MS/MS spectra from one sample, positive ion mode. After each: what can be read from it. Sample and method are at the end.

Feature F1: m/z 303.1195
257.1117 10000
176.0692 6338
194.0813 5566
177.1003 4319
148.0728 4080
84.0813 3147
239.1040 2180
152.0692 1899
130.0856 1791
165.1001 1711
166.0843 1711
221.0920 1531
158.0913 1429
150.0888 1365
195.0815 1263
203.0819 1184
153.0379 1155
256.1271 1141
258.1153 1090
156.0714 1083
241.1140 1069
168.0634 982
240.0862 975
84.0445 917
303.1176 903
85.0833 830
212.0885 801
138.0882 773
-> Ion formula C12H19N2O7+; adduct and structure open. Estimated probability 0.99. RT = 19 s.
Assigned peaks: 303.1176 = C12H19N2O7+ precursor; 257.1117 = C11H17N2O5+ (loss of CH2O2); 240.0862 = C11H14NO5+ (loss of CH5NO2); 221.0920 = C11H13N2O3+ (loss of CH6O4); 177.1003 = C10H13N2O+ (loss of C2H6O6); 176.0692 = C10H10NO2+ (loss of C2H9NO5); 168.0634 = C8H10NO3+ (loss of C4H9NO4); 166.0843 = C9H12NO2+ (loss of C3H7NO5); 165.1001 = C9H13N2O+ (loss of C3H6O6); 153.0379 = C4H9O6+ (loss of C8H10N2O); 152.0692 = C8H10NO2+ (loss of C4H9NO5); 130.0856 = C6H12NO2+ (loss of C6H7NO5); 84.0813 = C5H10N+; 84.0445 = C4H6NO+
Possible structures for C12H18N2O7 [M+H]+ (probability): NC(CCCCN1C(=O)CC(O)(CC(=O)O)C1=O)C(=O)O: 0.05; 6-amino-4-(2-amino-2-carboxyethyl)-5-oxonon-3-enedioic acid, NC(CC(=CCC(=O)O)C(=O)C(N)CCC(=O)O)C(=O)O: 0.04; NC(CCCCNC(=O)CC(=CC(=O)O)C(=O)O)C(=O)O (in silico): 0.04; NC(CCCCNC(=O)C(=CC(=O)O)CC(=O)O)C(=O)O (in silico): 0.03; something else: 0.84

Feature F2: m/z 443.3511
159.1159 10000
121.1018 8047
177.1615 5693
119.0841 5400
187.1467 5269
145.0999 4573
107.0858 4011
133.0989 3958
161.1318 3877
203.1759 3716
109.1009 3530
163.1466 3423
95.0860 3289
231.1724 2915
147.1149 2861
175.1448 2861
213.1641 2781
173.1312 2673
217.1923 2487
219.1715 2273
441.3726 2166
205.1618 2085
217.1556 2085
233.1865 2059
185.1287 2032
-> Ion formula C29H47O3+; adduct and structure open. Estimated probability 1.00. RT = 397 s.
Assigned peaks: 231.1724 = C16H23O+; 219.1715 = C15H23O+; 217.1923 = C16H25+; 217.1556 = C15H21O+; 187.1467 = C14H19+; 177.1615 = C13H21+; 173.1312 = C13H17+; 163.1466 = C12H19+; 161.1318 = C12H17+; 159.1159 = C12H15+; 147.1149 = C11H15+; 145.0999 = C11H13+; 119.0841 = C9H11+; 109.1009 = C8H13+; 107.0858 = C8H11+; 95.0860 = C7H11+

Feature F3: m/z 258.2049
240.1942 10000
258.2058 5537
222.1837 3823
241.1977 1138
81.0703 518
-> Ion C14H28NO3+, likely [M+H]+ of C14H27NO3; structure open. Estimated probability 0.95. RT = 179 s.
Assigned peaks: 258.2058 = C14H28NO3+ precursor; 240.1942 = C14H26NO2+ (loss of H2O); 222.1837 = C14H24NO+ (loss of 2 H2O); 81.0703 = C6H9+ (loss of C8H19NO3)
Possible structures for C14H27NO3 [M+H]+ (probability): CC1NC(CCCCCCCC(=O)O)CCC1O: 0.21; something else: 0.79

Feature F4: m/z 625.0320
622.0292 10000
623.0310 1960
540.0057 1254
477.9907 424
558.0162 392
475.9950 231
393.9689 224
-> Not annotated. RT = 130 s

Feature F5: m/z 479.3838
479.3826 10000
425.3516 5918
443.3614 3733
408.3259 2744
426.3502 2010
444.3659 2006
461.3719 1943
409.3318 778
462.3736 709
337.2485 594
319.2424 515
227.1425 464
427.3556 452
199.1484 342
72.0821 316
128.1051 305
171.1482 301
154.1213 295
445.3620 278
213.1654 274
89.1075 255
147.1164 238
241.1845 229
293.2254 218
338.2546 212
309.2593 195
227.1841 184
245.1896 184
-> [M+H]+ of C28H50N2O4: Putrescine-CA, CC(CCC(=O)NCCCCN)C1CCC2C3C(O)CC4CC(O)CCC4(C)C3CC(O)C12C, or an isomer much like it. Estimated probability 0.90. RT = 262 s.
Assigned peaks: 479.3826 = C28H51N2O4+ precursor; 461.3719 = C28H49N2O3+ (loss of H2O); 444.3659 = C28H48N2O2+•; 443.3614 = C28H47N2O2+ (loss of 2 H2O); 425.3516 = C28H45N2O+ (loss of 3 H2O); 408.3259 = C28H42NO+ (loss of H9NO3); 337.2485 = C19H33N2O3+ (loss of C9H18O); 227.1425 = C16H19O+; 171.1482 = C9H19N2O+; 154.1213 = C9H16NO+; 147.1164 = C11H15+; 128.1051 = C7H14NO+; 89.1075 = C4H13N2+
Possible structures for C28H50N2O4 [M+H]+ (probability): Putrescine-CA, CC(CCC(=O)NCCCCN)C1CCC2C3C(O)CC4CC(O)CCC4(C)C3CC(O)C12C: 0.49; CC(CCC(=O)NCCCCN)C1CCC2C3C(O)C(O)C4CC(O)CCC4(C)C3CCC12C (in silico): 0.03; something else: 0.48

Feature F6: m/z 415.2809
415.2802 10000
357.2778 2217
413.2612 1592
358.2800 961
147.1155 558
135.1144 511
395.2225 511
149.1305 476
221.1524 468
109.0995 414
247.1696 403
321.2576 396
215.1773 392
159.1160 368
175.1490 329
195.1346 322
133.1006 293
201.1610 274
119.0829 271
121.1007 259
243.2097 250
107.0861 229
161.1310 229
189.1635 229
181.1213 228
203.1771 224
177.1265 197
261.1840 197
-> Ion formula C24H40NaO4+; adduct and structure open. Likely class: Steroids and steroid derivatives. Estimated probability 1.00. RT = 362 s.
Assigned peaks: 415.2802 = C24H40NaO4+ precursor; 357.2778 = C24H37O2+ (loss of H3NaO2); 321.2576 = C24H33+ (loss of H7NaO4); 261.1840 = C17H25O2+ (loss of C7H15NaO2); 243.2097 = C18H27+ (loss of C6H13NaO4); 221.1524 = C14H21O2+ (loss of C10H19NaO2); 215.1773 = C16H23+; 195.1346 = C10H20NaO2+; 189.1635 = C14H21+; 181.1213 = C11H17O2+; 177.1265 = C12H17O+; 161.1310 = C12H17+; 159.1160 = C12H15+; 149.1305 = C11H17+; 147.1155 = C11H15+; 133.1006 = C10H13+; 121.1007 = C9H13+; 109.0995 = C8H13+

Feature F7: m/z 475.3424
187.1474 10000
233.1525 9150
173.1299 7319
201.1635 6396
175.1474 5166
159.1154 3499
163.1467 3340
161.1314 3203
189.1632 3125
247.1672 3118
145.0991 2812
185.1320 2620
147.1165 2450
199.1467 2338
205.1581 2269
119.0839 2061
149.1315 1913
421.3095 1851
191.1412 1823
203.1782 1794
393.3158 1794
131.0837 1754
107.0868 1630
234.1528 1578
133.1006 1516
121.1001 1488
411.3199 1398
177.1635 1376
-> Ion C29H47O5+, likely [M+H]+ of C29H46O5; structure open. Estimated probability 0.92. RT = 313 s.
Assigned peaks: 421.3095 = C29H41O2+ (loss of 3 H2O); 411.3199 = C28H43O2+ (loss of CH2O2 + H2O); 247.1672 = C16H23O2+; 233.1525 = C15H21O2+; 205.1581 = C14H21O+; 203.1782 = C15H23+; 201.1635 = C15H21+; 199.1467 = C15H19+; 191.1412 = C13H19O+; 189.1632 = C14H21+; 187.1474 = C14H19+; 185.1320 = C14H17+; 177.1635 = C13H21+; 175.1474 = C13H19+; 163.1467 = C12H19+; 161.1314 = C12H17+; 159.1154 = C12H15+; 149.1315 = C11H17+; 147.1165 = C11H15+; 145.0991 = C11H13+; 133.1006 = C10H13+; 131.0837 = C10H11+; 121.1001 = C9H13+; 119.0839 = C9H11+

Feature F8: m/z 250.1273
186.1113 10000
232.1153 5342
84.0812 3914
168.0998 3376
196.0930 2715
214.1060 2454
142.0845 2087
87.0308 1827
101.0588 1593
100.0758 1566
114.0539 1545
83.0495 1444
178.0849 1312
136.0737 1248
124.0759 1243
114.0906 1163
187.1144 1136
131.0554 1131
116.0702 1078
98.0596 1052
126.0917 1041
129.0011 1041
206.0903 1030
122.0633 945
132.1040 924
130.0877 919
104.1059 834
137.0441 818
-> Ion C10H20NO6+, likely [M+H]+ of C10H19NO6; structure open. Estimated probability 0.92. RT = 15 s.
Assigned peaks: 232.1153 = C10H18NO5+ (loss of H2O); 214.1060 = C10H16NO4+ (loss of 2 H2O); 186.1113 = C9H16NO3+ (loss of CH2O2 + H2O); 178.0849 = C10H12NO2+ (loss of H8O4); 168.0998 = C9H14NO2+ (loss of CH6O4); 142.0845 = C7H12NO2+ (loss of C3H8O4); 137.0441 = C4H9O5+ (loss of C6H11NO); 136.0737 = C8H10NO+ (loss of C2H10O5); 124.0759 = C7H10NO+ (loss of C3H10O5); 116.0702 = C5H10NO2+ (loss of C5H10O4); 114.0906 = C6H12NO+ (loss of C4H8O5); 114.0539 = C5H8NO2+ (loss of C5H12O4); 104.1059 = C5H14NO+ (loss of C5H6O5); 101.0588 = C5H9O2+ (loss of C5H11NO4); 100.0758 = C5H10NO+ (loss of C5H10O5); 98.0596 = C5H8NO+ (loss of C5H12O5); 84.0812 = C5H10N+ (loss of C5H10O6); 83.0495 = C5H7O+ (loss of C5H13NO5)
Possible structures for C10H19NO6 [M+H]+ (probability): CC(C)C(NCC(=O)C(O)C(O)CO)C(=O)O: 0.10; CC(C)C(NCC1(O)OCC(O)C1O)C(=O)O (in silico): 0.06; CC(C)C(NC(C=O)C(O)C(O)CO)C(=O)O (in silico): 0.03; something else: 0.81

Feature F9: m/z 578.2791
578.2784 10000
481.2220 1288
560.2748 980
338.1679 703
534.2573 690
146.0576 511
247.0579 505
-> Ion C25H41N5NaO9+, likely [M+Na]+ of C25H41N5O9; structure open. Another ion of the same compound would help confirm this. Estimated probability 0.92. RT = 162 s.
Assigned peaks: 578.2784 = C25H41N5NaO9+ precursor; 481.2220 = C20H34N4NaO8+ (loss of C5H7NO)

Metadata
Sample origin: Mus musculus
Instrument: maXis
Run details: extract: 50% methanol; latitude and longitude as deposited: 34.15 N, 118.14 W; genotype: ChAT-Cre; time: post-injection day 1; treatment: control (no stimulation); material: fecal pellet; method: C18 UHPLC maXis positive
Study: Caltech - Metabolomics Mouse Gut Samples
